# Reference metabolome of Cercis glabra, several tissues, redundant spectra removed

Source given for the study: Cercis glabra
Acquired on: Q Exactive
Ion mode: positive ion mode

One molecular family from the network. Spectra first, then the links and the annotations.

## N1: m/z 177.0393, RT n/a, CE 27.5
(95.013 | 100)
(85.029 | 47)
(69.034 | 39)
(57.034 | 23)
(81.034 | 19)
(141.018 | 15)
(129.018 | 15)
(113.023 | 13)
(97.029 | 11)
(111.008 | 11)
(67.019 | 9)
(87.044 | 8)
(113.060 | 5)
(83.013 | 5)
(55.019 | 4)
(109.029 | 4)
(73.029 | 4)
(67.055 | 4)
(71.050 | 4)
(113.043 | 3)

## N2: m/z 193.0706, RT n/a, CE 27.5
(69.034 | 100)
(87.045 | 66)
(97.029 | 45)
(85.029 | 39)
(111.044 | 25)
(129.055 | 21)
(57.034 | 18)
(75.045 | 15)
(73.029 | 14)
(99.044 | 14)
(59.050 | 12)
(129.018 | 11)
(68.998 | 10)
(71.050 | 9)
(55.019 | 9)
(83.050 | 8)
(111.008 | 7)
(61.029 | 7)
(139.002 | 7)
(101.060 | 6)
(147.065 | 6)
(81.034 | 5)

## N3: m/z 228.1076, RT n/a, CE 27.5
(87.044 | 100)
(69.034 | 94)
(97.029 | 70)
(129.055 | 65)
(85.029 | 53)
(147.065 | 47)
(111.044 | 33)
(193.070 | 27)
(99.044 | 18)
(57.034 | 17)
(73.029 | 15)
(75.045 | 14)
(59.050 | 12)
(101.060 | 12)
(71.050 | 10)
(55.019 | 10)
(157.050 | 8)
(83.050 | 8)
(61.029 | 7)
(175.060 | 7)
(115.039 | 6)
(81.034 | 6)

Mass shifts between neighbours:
N2 - N1: 16.031 (+CH4)
N3 - N2: 35.037 (+H5NO)

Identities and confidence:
N1: Ascorbic acid, C6H8O6, [M+H]+, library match (level 2). SMILES O=C1OC(C(O)CO)C(O)=C1O Ambiguous: OCC(O)c1oc(O)c(O)c1O fits too.
N2: C7H13O6+; most likely C7H12O6 as [M+H]+. No structure assigned.
N3: C7H18NO7+; most likely C7H14O7 as [M+NH4]+. No structure assigned. Confidence 0.98.
